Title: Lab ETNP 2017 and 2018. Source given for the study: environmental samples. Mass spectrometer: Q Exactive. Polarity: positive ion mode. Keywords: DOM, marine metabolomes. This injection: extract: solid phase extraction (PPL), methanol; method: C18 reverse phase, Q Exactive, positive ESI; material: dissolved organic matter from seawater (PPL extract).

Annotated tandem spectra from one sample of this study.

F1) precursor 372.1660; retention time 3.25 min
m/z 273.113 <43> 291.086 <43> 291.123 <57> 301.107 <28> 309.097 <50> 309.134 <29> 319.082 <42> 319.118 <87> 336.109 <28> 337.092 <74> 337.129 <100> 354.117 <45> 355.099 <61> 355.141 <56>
Likely formula C17H22O8 ([M+NH4]+, ion C17H26NO8+).
Peak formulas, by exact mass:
- m/z 273.113 C16H17O4+ (CH9NO4 lost)
- m/z 291.086 C15H15O6+ (C2H11NO2 lost)
- m/z 291.123 C16H19O5+ (CH7NO3 lost)
- m/z 301.107 C17H17O5+ (H9NO3 lost)
- m/z 309.097 C15H17O7+ (C2H9NO lost)
- m/z 309.134 C16H21O6+ (CH5NO2 lost)
- m/z 319.118 C17H19O6+ (2 H2O + NH3 lost)
- m/z 337.129 C17H21O7+ (H2O + NH3 lost)

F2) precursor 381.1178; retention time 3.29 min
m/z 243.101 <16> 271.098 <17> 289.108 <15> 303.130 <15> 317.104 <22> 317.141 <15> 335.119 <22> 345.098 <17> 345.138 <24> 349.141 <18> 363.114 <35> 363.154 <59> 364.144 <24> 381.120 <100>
Unknown.

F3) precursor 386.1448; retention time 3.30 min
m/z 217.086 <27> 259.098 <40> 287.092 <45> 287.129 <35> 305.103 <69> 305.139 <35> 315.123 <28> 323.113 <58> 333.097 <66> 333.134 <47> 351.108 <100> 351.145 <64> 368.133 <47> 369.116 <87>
Likely formula C17H20O9 ([M+NH4]+, ion C17H24NO9+).
Peak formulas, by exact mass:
- m/z 217.086 C13H13O3+
- m/z 259.098 C15H15O4+
- m/z 287.092 C16H15O5+ (CH9NO4 lost)
- m/z 305.103 C16H17O6+ (CH7NO3 lost)
- m/z 323.113 C16H19O7+ (CH5NO2 lost)
- m/z 333.097 C17H17O7+ (2 H2O + NH3 lost)
- m/z 351.108 C17H19O8+ (H2O + NH3 lost)

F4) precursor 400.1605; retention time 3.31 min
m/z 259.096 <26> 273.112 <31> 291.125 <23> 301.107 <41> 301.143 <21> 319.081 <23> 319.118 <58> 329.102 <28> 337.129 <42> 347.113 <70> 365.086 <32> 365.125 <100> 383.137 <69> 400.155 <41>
Likely formula C18H22O9 ([M+NH4]+, ion C18H26NO9+).
Peak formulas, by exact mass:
- m/z 273.112 C16H17O4+
- m/z 301.107 C17H17O5+ (CH9NO4 lost)
- m/z 319.081 C16H15O7+ (C2H11NO2 lost)
- m/z 319.118 C17H19O6+ (CH7NO3 lost)
- m/z 329.102 C18H17O6+ (H9NO3 lost)
- m/z 337.129 C17H21O7+ (CH5NO2 lost)
- m/z 347.113 C18H19O7+ (2 H2O + NH3 lost)
- m/z 365.125 C18H21O8+ (H2O + NH3 lost)

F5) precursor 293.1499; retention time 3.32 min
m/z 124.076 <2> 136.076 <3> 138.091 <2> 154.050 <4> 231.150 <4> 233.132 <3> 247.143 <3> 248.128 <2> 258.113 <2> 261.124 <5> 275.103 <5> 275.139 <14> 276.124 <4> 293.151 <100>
The ion is C15H21N2O4+.
Peak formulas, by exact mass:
- m/z 124.076 C7H10NO+
- m/z 136.076 C8H10NO+
- m/z 138.091 C8H12NO+
- m/z 154.050 C7H8NO3+
- m/z 231.150 C14H19N2O+ (CH2O3 lost)
- m/z 248.128 C14H18NO3+ (CH3NO lost)
- m/z 258.113 C15H16NO3+ (H2O + NH3 lost)
- m/z 261.124 C14H17N2O3+ (CH4O lost)
- m/z 275.139 C15H19N2O3+ (H2O lost)
- m/z 276.124 C15H18NO4+ (NH3 lost)
- m/z 293.151 C15H21N2O4+ precursor

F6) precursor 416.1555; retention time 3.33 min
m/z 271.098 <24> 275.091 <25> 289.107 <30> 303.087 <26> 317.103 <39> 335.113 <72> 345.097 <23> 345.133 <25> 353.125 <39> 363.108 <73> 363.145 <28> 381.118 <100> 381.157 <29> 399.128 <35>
Likely formula C18H22O10 ([M+NH4]+, ion C18H26NO10+).
Peak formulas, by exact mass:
- m/z 271.098 C16H15O4+
- m/z 275.091 C15H15O5+
- m/z 289.107 C16H17O5+
- m/z 303.087 C16H15O6+
- m/z 317.103 C17H17O6+ (CH9NO4 lost)
- m/z 335.113 C17H19O7+ (CH7NO3 lost)
- m/z 345.097 C18H17O7+ (H9NO3 lost)
- m/z 353.125 C17H21O8+ (CH5NO2 lost)
- m/z 363.108 C18H19O8+ (2 H2O + NH3 lost)
- m/z 381.118 C18H21O9+ (H2O + NH3 lost)

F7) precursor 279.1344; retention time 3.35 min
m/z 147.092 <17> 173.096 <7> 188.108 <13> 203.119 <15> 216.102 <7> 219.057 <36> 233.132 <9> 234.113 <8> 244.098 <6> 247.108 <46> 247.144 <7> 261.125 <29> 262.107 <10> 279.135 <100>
The ion is C14H19N2O4+.
Peak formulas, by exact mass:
- m/z 147.092 C9H11N2+
- m/z 173.096 C12H13O+
- m/z 188.108 C12H14NO+ (C2H5NO3 lost)
- m/z 203.119 C12H15N2O+ (C2H4O3 lost)
- m/z 216.102 C13H14NO2+ (CH5NO2 lost)
- m/z 234.113 C13H16NO3+ (CH3NO lost)
- m/z 244.098 C14H14NO3+ (H2O + NH3 lost)
- m/z 247.108 C13H15N2O3+ (CH4O lost)
- m/z 261.125 C14H17N2O3+ (H2O lost)
- m/z 262.107 C14H16NO4+ (NH3 lost)
- m/z 279.135 C14H19N2O4+ precursor

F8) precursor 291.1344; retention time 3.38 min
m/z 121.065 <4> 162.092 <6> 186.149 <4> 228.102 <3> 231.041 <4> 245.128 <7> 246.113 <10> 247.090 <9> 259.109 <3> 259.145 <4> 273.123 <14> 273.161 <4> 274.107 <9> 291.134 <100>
The ion is C15H19N2O4+.
Peak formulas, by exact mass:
- m/z 121.065 C8H9O+
- m/z 162.092 C10H12NO+
- m/z 228.102 C14H14NO2+ (CH5NO2 lost)
- m/z 245.128 C14H17N2O2+ (CH2O2 lost)
- m/z 246.113 C14H16NO3+ (CH3NO lost)
- m/z 259.109 C14H15N2O3+ (CH4O lost)
- m/z 273.123 C15H17N2O3+ (H2O lost)
- m/z 274.107 C15H16NO4+ (NH3 lost)
- m/z 291.134 C15H19N2O4+ precursor

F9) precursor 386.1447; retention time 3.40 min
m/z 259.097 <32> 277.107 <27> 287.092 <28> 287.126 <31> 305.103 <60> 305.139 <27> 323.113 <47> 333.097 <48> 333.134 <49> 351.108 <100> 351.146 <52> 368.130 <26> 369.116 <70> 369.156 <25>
Likely formula C17H20O9 ([M+NH4]+, ion C17H24NO9+).
Peak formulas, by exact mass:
- m/z 259.097 C15H15O4+
- m/z 277.107 C15H17O5+
- m/z 287.092 C16H15O5+ (CH9NO4 lost)
- m/z 305.103 C16H17O6+ (CH7NO3 lost)
- m/z 323.113 C16H19O7+ (CH5NO2 lost)
- m/z 333.097 C17H17O7+ (2 H2O + NH3 lost)
- m/z 351.108 C17H19O8+ (H2O + NH3 lost)

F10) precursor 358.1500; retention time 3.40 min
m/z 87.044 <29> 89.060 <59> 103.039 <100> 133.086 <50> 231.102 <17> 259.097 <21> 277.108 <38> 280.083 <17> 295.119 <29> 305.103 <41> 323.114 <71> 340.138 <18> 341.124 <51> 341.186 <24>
The ion is C16H24NO8+.
Peak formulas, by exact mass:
- m/z 87.044 C4H7O2+
- m/z 89.060 C4H9O2+
- m/z 103.039 C4H7O3+
- m/z 133.086 C6H13O3+
- m/z 231.102 C14H15O3+
- m/z 259.097 C15H15O4+ (CH9NO4 lost)
- m/z 277.108 C15H17O5+ (CH7NO3 lost)
- m/z 280.083 C13H14NO6+ (C3H10O2 lost)
- m/z 295.119 C15H19O6+ (CH5NO2 lost)
- m/z 305.103 C16H17O6+ (2 H2O + NH3 lost)
- m/z 323.114 C16H19O7+ (H2O + NH3 lost)
- m/z 341.124 C16H21O8+ (NH3 lost)

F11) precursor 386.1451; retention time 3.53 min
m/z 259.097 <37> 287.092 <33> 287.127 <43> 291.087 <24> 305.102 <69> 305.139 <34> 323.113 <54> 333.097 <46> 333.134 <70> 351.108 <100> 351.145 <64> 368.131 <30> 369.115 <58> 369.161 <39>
Likely formula C17H20O9 ([M+NH4]+, ion C17H24NO9+).
Peak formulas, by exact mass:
- m/z 259.097 C15H15O4+
- m/z 287.092 C16H15O5+ (CH9NO4 lost)
- m/z 291.087 C15H15O6+ (C2H9NO3 lost)
- m/z 305.102 C16H17O6+ (CH7NO3 lost)
- m/z 323.113 C16H19O7+ (CH5NO2 lost)
- m/z 333.097 C17H17O7+ (2 H2O + NH3 lost)
- m/z 351.108 C17H19O8+ (H2O + NH3 lost)

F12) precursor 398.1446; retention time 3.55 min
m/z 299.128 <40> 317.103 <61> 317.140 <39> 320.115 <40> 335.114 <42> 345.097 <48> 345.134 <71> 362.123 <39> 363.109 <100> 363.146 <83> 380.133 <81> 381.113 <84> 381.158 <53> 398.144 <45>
The ion is C18H24NO9+.
Peak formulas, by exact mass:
- m/z 317.103 C17H17O6+ (CH7NO3 lost)
- m/z 335.114 C17H19O7+ (CH5NO2 lost)
- m/z 345.097 C18H17O7+ (2 H2O + NH3 lost)
- m/z 362.123 C18H20NO7+ (2 H2O lost)
- m/z 363.109 C18H19O8+ (H2O + NH3 lost)
- m/z 380.133 C18H22NO8+ (H2O lost)
- m/z 398.144 C18H24NO9+ precursor

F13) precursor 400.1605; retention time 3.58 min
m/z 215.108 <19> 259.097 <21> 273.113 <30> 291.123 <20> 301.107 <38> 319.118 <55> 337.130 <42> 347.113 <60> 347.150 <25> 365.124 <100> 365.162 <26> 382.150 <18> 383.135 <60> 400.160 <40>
The ion is C18H26NO9+.
Peak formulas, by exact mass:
- m/z 215.108 C14H15O2+
- m/z 259.097 C15H15O4+
- m/z 273.113 C16H17O4+
- m/z 291.123 C16H19O5+
- m/z 301.107 C17H17O5+ (CH9NO4 lost)
- m/z 319.118 C17H19O6+ (CH7NO3 lost)
- m/z 337.130 C17H21O7+ (CH5NO2 lost)
- m/z 347.113 C18H19O7+ (2 H2O + NH3 lost)
- m/z 365.124 C18H21O8+ (H2O + NH3 lost)
- m/z 382.150 C18H24NO8+ (H2O lost)
- m/z 383.135 C18H23O9+ (NH3 lost)
- m/z 400.160 C18H26NO9+ precursor

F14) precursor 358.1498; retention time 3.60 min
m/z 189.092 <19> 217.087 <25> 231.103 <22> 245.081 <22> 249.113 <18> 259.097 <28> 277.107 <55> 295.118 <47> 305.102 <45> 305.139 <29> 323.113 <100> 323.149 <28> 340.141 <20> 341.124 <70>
The ion is C16H24NO8+.
Peak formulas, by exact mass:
- m/z 189.092 C12H13O2+
- m/z 217.087 C13H13O3+
- m/z 231.103 C14H15O3+
- m/z 245.081 C14H13O4+
- m/z 249.113 C14H17O4+
- m/z 259.097 C15H15O4+ (CH9NO4 lost)
- m/z 277.107 C15H17O5+ (CH7NO3 lost)
- m/z 295.118 C15H19O6+ (CH5NO2 lost)
- m/z 305.102 C16H17O6+ (2 H2O + NH3 lost)
- m/z 323.113 C16H19O7+ (H2O + NH3 lost)
- m/z 341.124 C16H21O8+ (NH3 lost)

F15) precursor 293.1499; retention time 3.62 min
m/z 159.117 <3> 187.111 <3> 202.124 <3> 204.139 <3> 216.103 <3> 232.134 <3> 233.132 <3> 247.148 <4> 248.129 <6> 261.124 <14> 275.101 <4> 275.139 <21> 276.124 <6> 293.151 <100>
Likely formula C15H20N2O4 ([M+H]+, ion C15H21N2O4+).
Candidates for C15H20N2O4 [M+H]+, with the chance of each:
- 0.06 Bripiodionen, CC(C)C1OC(=C2C(=O)C(CC(N)=O)N=C2O)C=CC1C
- 0.05 Epiderstatin, CC1CC(C)C(O)=NC1=CC(=O)CC1CC(=O)N=C(O)C1
- 0.89 not listed
Peak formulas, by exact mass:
- m/z 159.117 C12H15+
- m/z 187.111 C13H15O+
- m/z 202.124 C13H16NO+ (C2H5NO3 lost)
- m/z 204.139 C13H18NO+ (C2H3NO3 lost)
- m/z 216.103 C13H14NO2+ (C2H7NO2 lost)
- m/z 232.134 C14H18NO2+ (CH3NO2 lost)
- m/z 248.129 C14H18NO3+ (CH3NO lost)
- m/z 261.124 C14H17N2O3+ (CH4O lost)
- m/z 275.139 C15H19N2O3+ (H2O lost)
- m/z 276.124 C15H18NO4+ (NH3 lost)
- m/z 293.151 C15H21N2O4+ precursor

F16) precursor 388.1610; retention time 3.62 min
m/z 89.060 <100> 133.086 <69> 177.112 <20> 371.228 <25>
Likely formula C17H22O9 ([M+NH4]+, ion C17H26NO9+).
Peak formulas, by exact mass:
- m/z 89.060 C4H9O2+
- m/z 133.086 C6H13O3+
- m/z 177.112 C8H17O4+

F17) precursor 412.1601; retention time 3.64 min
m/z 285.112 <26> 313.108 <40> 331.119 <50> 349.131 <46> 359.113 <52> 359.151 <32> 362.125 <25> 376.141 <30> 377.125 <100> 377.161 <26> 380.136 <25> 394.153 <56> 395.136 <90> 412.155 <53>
Unknown.

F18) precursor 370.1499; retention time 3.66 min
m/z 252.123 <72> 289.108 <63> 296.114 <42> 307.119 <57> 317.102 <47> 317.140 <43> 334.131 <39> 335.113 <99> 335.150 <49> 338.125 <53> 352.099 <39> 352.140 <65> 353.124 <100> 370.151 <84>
The ion is C17H24NO8+.
Peak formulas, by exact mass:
- m/z 252.123 C13H18NO4+
- m/z 289.108 C16H17O5+ (CH7NO3 lost)
- m/z 296.114 C14H18NO6+ (C3H6O2 lost)
- m/z 307.119 C16H19O6+ (CH5NO2 lost)
- m/z 317.102 C17H17O6+ (2 H2O + NH3 lost)
- m/z 335.113 C17H19O7+ (H2O + NH3 lost)
- m/z 338.125 C16H20NO7+ (CH4O lost)
- m/z 352.140 C17H22NO7+ (H2O lost)
- m/z 353.124 C17H21O8+ (NH3 lost)
- m/z 370.151 C17H24NO8+ precursor

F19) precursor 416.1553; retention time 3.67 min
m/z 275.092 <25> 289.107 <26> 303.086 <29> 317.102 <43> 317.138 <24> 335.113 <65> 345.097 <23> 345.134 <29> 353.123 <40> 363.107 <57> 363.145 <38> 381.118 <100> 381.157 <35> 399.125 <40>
Likely formula C18H22O10 ([M+NH4]+, ion C18H26NO10+).
Peak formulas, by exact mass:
- m/z 275.092 C15H15O5+
- m/z 289.107 C16H17O5+
- m/z 303.086 C16H15O6+
- m/z 317.102 C17H17O6+ (CH9NO4 lost)
- m/z 335.113 C17H19O7+ (CH7NO3 lost)
- m/z 345.097 C18H17O7+ (H9NO3 lost)
- m/z 353.123 C17H21O8+ (CH5NO2 lost)
- m/z 363.107 C18H19O8+ (2 H2O + NH3 lost)
- m/z 381.118 C18H21O9+ (H2O + NH3 lost)

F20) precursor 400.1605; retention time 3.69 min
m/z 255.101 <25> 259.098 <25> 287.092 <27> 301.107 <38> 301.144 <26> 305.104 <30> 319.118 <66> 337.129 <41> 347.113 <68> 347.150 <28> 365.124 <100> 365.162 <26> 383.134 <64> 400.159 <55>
The ion is C18H26NO9+.
Peak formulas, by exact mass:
- m/z 255.101 C16H15O3+
- m/z 259.098 C15H15O4+
- m/z 287.092 C16H15O5+
- m/z 301.107 C17H17O5+ (CH9NO4 lost)
- m/z 305.104 C16H17O6+ (C2H9NO3 lost)
- m/z 319.118 C17H19O6+ (CH7NO3 lost)
- m/z 337.129 C17H21O7+ (CH5NO2 lost)
- m/z 347.113 C18H19O7+ (2 H2O + NH3 lost)
- m/z 365.124 C18H21O8+ (H2O + NH3 lost)
- m/z 383.134 C18H23O9+ (NH3 lost)
- m/z 400.159 C18H26NO9+ precursor

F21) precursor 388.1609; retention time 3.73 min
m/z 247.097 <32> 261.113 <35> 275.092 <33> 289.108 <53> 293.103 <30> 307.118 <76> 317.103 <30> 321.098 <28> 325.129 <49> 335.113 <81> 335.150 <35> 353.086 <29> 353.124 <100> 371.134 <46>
Likely formula C17H22O9 ([M+NH4]+, ion C17H26NO9+).
Peak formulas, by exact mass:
- m/z 247.097 C14H15O4+
- m/z 261.113 C15H17O4+
- m/z 275.092 C15H15O5+
- m/z 289.108 C16H17O5+ (CH9NO4 lost)
- m/z 293.103 C15H17O6+ (C2H9NO3 lost)
- m/z 307.118 C16H19O6+ (CH7NO3 lost)
- m/z 317.103 C17H17O6+ (H9NO3 lost)
- m/z 321.098 C16H17O7+ (CH9NO2 lost)
- m/z 325.129 C16H21O7+ (CH5NO2 lost)
- m/z 335.113 C17H19O7+ (2 H2O + NH3 lost)
- m/z 353.124 C17H21O8+ (H2O + NH3 lost)
- m/z 371.134 C17H23O9+ (NH3 lost)

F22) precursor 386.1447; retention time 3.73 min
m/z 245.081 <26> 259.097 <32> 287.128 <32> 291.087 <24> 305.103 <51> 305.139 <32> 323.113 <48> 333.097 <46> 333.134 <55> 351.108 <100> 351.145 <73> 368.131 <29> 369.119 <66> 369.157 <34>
Likely formula C17H20O9 ([M+NH4]+, ion C17H24NO9+).
Peak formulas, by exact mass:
- m/z 245.081 C14H13O4+
- m/z 259.097 C15H15O4+
- m/z 291.087 C15H15O6+ (C2H9NO3 lost)
- m/z 305.103 C16H17O6+ (CH7NO3 lost)
- m/z 323.113 C16H19O7+ (CH5NO2 lost)
- m/z 333.097 C17H17O7+ (2 H2O + NH3 lost)
- m/z 351.108 C17H19O8+ (H2O + NH3 lost)
- m/z 369.119 C17H21O9+ (NH3 lost)

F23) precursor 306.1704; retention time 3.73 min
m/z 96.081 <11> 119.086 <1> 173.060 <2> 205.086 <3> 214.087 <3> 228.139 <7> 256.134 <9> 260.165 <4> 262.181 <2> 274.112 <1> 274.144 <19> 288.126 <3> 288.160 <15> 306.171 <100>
Likely formula C17H23NO4 ([M+H]+, ion C17H24NO4+).
Peak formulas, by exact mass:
- m/z 96.081 C6H10N+
- m/z 119.086 C9H11+
- m/z 173.060 C11H9O2+
- m/z 205.086 C12H13O3+
- m/z 228.139 C15H18NO+ (C2H6O3 lost)
- m/z 256.134 C16H18NO2+ (CH6O2 lost)
- m/z 260.165 C16H22NO2+ (CH2O2 lost)
- m/z 262.181 C16H24NO2+ (CO2 lost)
- m/z 274.144 C16H20NO3+ (CH4O lost)
- m/z 288.160 C17H22NO3+ (H2O lost)
- m/z 306.171 C17H24NO4+ precursor

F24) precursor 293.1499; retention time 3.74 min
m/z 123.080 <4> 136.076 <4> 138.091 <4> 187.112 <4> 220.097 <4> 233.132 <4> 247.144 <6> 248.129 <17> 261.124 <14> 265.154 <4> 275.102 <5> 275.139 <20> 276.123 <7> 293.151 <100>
Likely formula C15H20N2O4 ([M+H]+, ion C15H21N2O4+).
Candidates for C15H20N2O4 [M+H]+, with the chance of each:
- 0.06 Bripiodionen, CC(C)C1OC(=C2C(=O)C(CC(N)=O)N=C2O)C=CC1C
- 0.05 Epiderstatin, CC1CC(C)C(O)=NC1=CC(=O)CC1CC(=O)N=C(O)C1
- 0.89 not listed
Peak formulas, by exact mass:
- m/z 123.080 C8H11O+
- m/z 136.076 C8H10NO+
- m/z 138.091 C8H12NO+
- m/z 187.112 C13H15O+
- m/z 220.097 C12H14NO3+ (C3H7NO lost)
- m/z 247.144 C14H19N2O2+ (CH2O2 lost)
- m/z 248.129 C14H18NO3+ (CH3NO lost)
- m/z 261.124 C14H17N2O3+ (CH4O lost)
- m/z 265.154 C14H21N2O3+ (CO lost)
- m/z 275.139 C15H19N2O3+ (H2O lost)
- m/z 276.123 C15H18NO4+ (NH3 lost)
- m/z 293.151 C15H21N2O4+ precursor

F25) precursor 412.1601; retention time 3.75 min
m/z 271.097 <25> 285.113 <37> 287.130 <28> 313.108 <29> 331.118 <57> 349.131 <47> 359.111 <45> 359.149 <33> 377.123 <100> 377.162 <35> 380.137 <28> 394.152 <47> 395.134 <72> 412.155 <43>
The ion is C19H26NO9+.
Peak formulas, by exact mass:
- m/z 271.097 C16H15O4+
- m/z 285.113 C17H17O4+
- m/z 313.108 C18H17O5+ (CH9NO4 lost)
- m/z 331.118 C18H19O6+ (CH7NO3 lost)
- m/z 377.123 C19H21O8+ (H2O + NH3 lost)
- m/z 395.134 C19H23O9+ (NH3 lost)

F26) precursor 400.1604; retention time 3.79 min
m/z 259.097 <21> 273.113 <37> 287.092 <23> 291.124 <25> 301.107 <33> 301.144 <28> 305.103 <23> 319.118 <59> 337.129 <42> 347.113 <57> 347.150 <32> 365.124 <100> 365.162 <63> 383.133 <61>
The ion is C18H26NO9+.
Peak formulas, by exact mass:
- m/z 259.097 C15H15O4+
- m/z 273.113 C16H17O4+
- m/z 287.092 C16H15O5+
- m/z 291.124 C16H19O5+
- m/z 301.107 C17H17O5+ (CH9NO4 lost)
- m/z 305.103 C16H17O6+ (C2H9NO3 lost)
- m/z 319.118 C17H19O6+ (CH7NO3 lost)
- m/z 337.129 C17H21O7+ (CH5NO2 lost)
- m/z 347.113 C18H19O7+ (2 H2O + NH3 lost)
- m/z 365.124 C18H21O8+ (H2O + NH3 lost)
- m/z 383.133 C18H23O9+ (NH3 lost)

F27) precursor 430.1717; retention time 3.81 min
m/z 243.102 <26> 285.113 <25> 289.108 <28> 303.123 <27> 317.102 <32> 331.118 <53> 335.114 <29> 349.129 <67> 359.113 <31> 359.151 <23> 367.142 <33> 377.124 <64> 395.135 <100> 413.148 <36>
Likely formula C19H24O10 ([M+NH4]+, ion C19H28NO10+).
Peak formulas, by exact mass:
- m/z 285.113 C17H17O4+
- m/z 289.108 C16H17O5+
- m/z 303.123 C17H19O5+
- m/z 317.102 C17H17O6+
- m/z 331.118 C18H19O6+ (CH9NO4 lost)
- m/z 335.114 C17H19O7+ (C2H9NO3 lost)
- m/z 349.129 C18H21O7+ (CH7NO3 lost)
- m/z 359.113 C19H19O7+ (H9NO3 lost)
- m/z 377.124 C19H21O8+ (2 H2O + NH3 lost)
- m/z 395.135 C19H23O9+ (H2O + NH3 lost)

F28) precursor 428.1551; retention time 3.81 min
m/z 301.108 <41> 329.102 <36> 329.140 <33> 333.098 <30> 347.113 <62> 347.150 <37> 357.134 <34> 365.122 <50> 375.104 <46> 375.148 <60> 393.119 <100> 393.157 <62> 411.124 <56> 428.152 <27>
Likely formula C19H22O10 ([M+NH4]+, ion C19H26NO10+).
Peak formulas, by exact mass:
- m/z 301.108 C17H17O5+
- m/z 329.102 C18H17O6+ (CH9NO4 lost)
- m/z 333.098 C17H17O7+ (C2H9NO3 lost)
- m/z 347.113 C18H19O7+ (CH7NO3 lost)
- m/z 393.119 C19H21O9+ (H2O + NH3 lost)
- m/z 428.152 C19H26NO10+ precursor

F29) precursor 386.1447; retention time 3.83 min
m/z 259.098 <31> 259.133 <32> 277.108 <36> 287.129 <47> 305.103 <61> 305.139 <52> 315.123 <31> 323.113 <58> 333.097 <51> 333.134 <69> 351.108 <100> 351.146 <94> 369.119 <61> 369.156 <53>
Likely formula C17H20O9 ([M+NH4]+, ion C17H24NO9+).
Peak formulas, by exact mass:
- m/z 259.098 C15H15O4+
- m/z 259.133 C16H19O3+
- m/z 277.108 C15H17O5+
- m/z 305.103 C16H17O6+ (CH7NO3 lost)
- m/z 323.113 C16H19O7+ (CH5NO2 lost)
- m/z 333.097 C17H17O7+ (2 H2O + NH3 lost)
- m/z 351.108 C17H19O8+ (H2O + NH3 lost)
- m/z 369.119 C17H21O9+ (NH3 lost)

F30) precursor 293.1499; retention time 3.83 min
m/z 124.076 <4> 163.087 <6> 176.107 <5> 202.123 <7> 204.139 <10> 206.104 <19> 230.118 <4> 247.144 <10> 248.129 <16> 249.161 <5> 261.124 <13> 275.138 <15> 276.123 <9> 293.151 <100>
The ion is C15H21N2O4+.
Candidates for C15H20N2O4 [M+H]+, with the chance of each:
- 0.16 Bripiodionen, CC(C)C1OC(=C2C(=O)C(CC(N)=O)N=C2O)C=CC1C
- 0.13 Epiderstatin, CC1CC(C)C(O)=NC1=CC(=O)CC1CC(=O)N=C(O)C1
- 0.04 CC1CC(C)C(O)=C(C(=N)CC2CC(=O)NC(=O)C2)C1=O
- 0.67 not listed
Peak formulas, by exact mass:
- m/z 124.076 C7H10NO+
- m/z 163.087 C9H11N2O+
- m/z 176.107 C11H14NO+
- m/z 202.123 C13H16NO+ (C2H5NO3 lost)
- m/z 204.139 C13H18NO+ (C2H3NO3 lost)
- m/z 206.104 C11H14N2O2+•
- m/z 230.118 C14H16NO2+ (CH5NO2 lost)
- m/z 247.144 C14H19N2O2+ (CH2O2 lost)
- m/z 248.129 C14H18NO3+ (CH3NO lost)
- m/z 249.161 C14H21N2O2+ (CO2 lost)
- m/z 261.124 C14H17N2O3+ (CH4O lost)
- m/z 276.123 C15H18NO4+ (NH3 lost)
- m/z 293.151 C15H21N2O4+ precursor

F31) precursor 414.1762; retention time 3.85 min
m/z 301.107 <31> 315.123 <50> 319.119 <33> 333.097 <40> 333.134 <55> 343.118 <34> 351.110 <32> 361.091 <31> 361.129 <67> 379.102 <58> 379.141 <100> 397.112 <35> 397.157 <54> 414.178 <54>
Likely formula C19H24O9 ([M+NH4]+, ion C19H28NO9+).
Peak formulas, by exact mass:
- m/z 301.107 C17H17O5+
- m/z 315.123 C18H19O5+ (CH9NO4 lost)
- m/z 319.119 C17H19O6+ (C2H9NO3 lost)
- m/z 333.097 C17H17O7+ (C2H11NO2 lost)
- m/z 333.134 C18H21O6+ (CH7NO3 lost)
- m/z 343.118 C19H19O6+ (H9NO3 lost)
- m/z 361.129 C19H21O7+ (2 H2O + NH3 lost)
- m/z 379.141 C19H23O8+ (H2O + NH3 lost)
- m/z 414.178 C19H28NO9+ precursor

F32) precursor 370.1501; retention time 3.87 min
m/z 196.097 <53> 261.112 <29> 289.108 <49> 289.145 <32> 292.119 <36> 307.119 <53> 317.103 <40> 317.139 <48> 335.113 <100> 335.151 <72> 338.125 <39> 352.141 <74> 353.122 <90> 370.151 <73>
The ion is C17H24NO8+.
Peak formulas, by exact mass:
- m/z 196.097 C10H14NO3+
- m/z 261.112 C15H17O4+
- m/z 289.108 C16H17O5+ (CH7NO3 lost)
- m/z 292.119 C15H18NO5+ (C2H6O3 lost)
- m/z 307.119 C16H19O6+ (CH5NO2 lost)
- m/z 317.103 C17H17O6+ (2 H2O + NH3 lost)
- m/z 335.113 C17H19O7+ (H2O + NH3 lost)
- m/z 338.125 C16H20NO7+ (CH4O lost)
- m/z 352.141 C17H22NO7+ (H2O lost)
- m/z 370.151 C17H24NO8+ precursor

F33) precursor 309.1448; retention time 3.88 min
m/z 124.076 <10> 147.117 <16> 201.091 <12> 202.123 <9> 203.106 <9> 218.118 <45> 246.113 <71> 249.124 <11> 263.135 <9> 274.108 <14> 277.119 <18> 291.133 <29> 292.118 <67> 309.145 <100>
The ion is C15H21N2O5+.
Peak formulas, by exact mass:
- m/z 124.076 C7H10NO+
- m/z 147.117 C11H15+
- m/z 201.091 C13H13O2+
- m/z 202.123 C13H16NO+
- m/z 203.106 C13H15O2+
- m/z 218.118 C13H16NO2+ (C2H5NO3 lost)
- m/z 246.113 C14H16NO3+ (CH5NO2 lost)
- m/z 249.124 C13H17N2O3+ (C2H4O2 lost)
- m/z 274.108 C15H16NO4+ (H2O + NH3 lost)
- m/z 277.119 C14H17N2O4+ (CH4O lost)
- m/z 292.118 C15H18NO5+ (NH3 lost)
- m/z 309.145 C15H21N2O5+ precursor
